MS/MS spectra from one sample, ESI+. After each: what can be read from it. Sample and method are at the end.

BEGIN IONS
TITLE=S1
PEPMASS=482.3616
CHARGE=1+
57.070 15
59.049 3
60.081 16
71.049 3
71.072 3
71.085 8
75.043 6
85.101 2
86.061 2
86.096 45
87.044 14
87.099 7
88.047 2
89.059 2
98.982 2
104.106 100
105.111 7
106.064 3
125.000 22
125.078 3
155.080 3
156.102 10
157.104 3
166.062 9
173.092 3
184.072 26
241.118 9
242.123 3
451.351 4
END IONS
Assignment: Level 3: C24H52NO6P | [M+H]+ | LPC O-16:0 or isomer. Compound class: ether lysophosphatidylcholine. Elutes at 4.8 min.

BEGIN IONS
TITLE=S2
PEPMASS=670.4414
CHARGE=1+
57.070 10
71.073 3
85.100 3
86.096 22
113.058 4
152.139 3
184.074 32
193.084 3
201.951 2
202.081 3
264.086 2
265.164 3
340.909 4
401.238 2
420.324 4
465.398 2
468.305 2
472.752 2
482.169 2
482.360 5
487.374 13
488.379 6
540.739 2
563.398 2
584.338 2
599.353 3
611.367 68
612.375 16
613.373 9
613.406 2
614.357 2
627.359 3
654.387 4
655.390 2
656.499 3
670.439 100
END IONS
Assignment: [M+Na]+ of PC 26:1, C34H66NO8P. Elutes at 5.3 min.

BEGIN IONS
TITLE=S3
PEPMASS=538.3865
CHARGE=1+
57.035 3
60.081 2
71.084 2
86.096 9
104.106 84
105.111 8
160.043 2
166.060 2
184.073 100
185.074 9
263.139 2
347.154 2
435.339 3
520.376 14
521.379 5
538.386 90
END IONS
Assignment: LPC 19:0, C27H56NO7P, [M+H]+; lysophosphatidylcholine by its class-specific fragments. Elutes at 4.8 min.

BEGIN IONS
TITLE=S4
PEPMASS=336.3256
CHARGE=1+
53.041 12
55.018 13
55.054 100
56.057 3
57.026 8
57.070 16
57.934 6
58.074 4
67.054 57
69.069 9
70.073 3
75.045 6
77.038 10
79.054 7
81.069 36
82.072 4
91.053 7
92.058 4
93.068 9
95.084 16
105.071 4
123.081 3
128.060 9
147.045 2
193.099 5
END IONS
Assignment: The ion is C22H42NO+. Elutes at 5.2 min.

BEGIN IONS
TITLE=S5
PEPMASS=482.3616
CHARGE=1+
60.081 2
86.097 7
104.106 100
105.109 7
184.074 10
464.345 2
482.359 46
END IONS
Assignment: Lipid LPC O-16:0 (C24H52NO6P, [M+H]+), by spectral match. Elutes at 5.0 min.

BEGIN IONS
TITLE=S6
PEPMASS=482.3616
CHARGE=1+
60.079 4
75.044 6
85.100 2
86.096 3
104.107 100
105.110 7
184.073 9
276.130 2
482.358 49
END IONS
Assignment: Lipid LPC O-16:0 (C24H52NO6P, [M+H]+), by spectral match. The spectrum gives chain length, not branching or attachment site. Elutes at 5.2 min.

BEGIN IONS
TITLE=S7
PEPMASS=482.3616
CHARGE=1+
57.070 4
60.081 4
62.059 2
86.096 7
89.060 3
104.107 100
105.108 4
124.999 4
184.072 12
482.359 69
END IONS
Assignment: C24H52NO6P, seen as [M+H]+: LPC O-16:0. Elutes at 5.2 min.

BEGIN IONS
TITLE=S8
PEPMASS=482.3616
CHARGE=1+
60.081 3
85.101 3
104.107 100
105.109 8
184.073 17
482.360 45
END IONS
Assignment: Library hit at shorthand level: LPC O-16:0 | C24H52NO6P | [M+H]+. Ambiguous: PC O-16:0 fits too. Belongs to ether lysophosphatidylcholine. Elutes at 5.1 min.

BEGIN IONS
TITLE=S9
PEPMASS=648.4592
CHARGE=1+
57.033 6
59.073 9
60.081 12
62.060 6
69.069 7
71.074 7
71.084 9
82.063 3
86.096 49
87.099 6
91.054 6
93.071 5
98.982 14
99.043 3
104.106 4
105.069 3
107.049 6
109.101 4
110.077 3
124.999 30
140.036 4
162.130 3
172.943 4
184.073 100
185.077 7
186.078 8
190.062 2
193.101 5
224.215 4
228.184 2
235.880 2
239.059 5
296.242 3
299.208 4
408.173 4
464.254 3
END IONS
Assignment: PC 26:1, C34H66NO8P, [M+H]+; phosphatidylcholine by its class-specific fragments. Elutes at 5.4 min.

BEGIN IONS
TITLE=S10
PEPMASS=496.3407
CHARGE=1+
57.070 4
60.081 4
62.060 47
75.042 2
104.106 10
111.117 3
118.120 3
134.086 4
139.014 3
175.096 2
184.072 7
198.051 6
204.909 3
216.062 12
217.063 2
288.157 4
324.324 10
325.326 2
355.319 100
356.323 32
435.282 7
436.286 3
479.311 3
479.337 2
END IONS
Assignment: The ion is C24H51NO7P+. Likely class: Glycerophospholipids. Elutes at 4.7 min.

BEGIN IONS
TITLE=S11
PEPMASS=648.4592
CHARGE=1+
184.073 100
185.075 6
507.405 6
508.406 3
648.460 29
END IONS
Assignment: PC 26:1, C34H66NO8P, [M+H]+; phosphatidylcholine by its class-specific fragments. Elutes at 5.1 min.

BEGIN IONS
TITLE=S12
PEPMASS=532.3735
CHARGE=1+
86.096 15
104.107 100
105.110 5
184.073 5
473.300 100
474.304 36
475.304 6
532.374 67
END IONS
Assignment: [M+Na]+ of LPC O-18:0, C26H56NO6P; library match, given at the level the spectrum supports. Elutes at 4.7 min.

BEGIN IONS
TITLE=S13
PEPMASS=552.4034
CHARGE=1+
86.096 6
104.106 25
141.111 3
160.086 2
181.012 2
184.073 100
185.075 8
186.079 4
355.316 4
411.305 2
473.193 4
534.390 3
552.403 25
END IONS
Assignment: Lipid: LPC 20:0 (C28H58NO7P, [M+H]+). Elutes at 4.9 min.

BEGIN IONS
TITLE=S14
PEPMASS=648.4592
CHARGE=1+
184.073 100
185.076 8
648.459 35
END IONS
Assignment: [M+H]+ of PC 26:1, C34H66NO8P (rule-based lipid annotation). Elutes at 5.3 min.

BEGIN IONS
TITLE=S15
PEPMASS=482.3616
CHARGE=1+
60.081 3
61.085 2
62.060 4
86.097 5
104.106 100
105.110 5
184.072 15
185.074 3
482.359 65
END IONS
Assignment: C24H52NO6P, seen as [M+H]+: LPC O-16:0. The spectrum does not separate it from PC O-16:0. (ether lysophosphatidylcholine). Elutes at 5.2 min.

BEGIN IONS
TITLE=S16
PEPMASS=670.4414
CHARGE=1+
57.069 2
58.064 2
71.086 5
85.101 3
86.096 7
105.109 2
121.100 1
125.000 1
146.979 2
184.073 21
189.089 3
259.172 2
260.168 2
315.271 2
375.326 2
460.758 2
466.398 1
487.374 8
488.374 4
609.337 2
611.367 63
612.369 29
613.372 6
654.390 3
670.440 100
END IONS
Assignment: [M+Na]+ of PC 26:1, C34H66NO8P. Elutes at 5.3 min.

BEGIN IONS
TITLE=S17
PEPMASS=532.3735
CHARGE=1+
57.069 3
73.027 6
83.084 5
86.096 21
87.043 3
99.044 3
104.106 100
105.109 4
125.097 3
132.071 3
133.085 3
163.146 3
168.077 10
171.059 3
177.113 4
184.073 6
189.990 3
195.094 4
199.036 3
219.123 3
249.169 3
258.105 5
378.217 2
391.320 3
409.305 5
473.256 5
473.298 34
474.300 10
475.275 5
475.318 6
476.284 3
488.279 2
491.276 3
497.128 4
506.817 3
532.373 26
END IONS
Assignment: Level 3: C26H56NO6P | [M+Na]+ | LPC O-18:0 or isomer. Compound class: ether lysophosphatidylcholine. Elutes at 4.4 min.

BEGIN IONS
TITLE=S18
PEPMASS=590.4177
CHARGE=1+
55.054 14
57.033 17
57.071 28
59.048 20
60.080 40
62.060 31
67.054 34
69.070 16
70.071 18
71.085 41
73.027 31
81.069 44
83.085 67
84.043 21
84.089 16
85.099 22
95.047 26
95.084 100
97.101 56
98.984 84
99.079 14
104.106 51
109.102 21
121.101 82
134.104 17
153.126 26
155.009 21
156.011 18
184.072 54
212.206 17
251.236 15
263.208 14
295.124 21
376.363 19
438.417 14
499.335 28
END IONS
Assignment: Lipid: LPC 23:2 (C31H60NO7P, [M+H]+). Elutes at 5.0 min.

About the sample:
Organism or sample type: Tunicata
Instrument: 6545 Q-TOF LC/MS
Preparation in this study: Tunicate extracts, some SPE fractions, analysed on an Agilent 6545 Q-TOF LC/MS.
Sample metadata: method: Agilent 6545 Q-TOF LC/MS; material: tunicate
Project: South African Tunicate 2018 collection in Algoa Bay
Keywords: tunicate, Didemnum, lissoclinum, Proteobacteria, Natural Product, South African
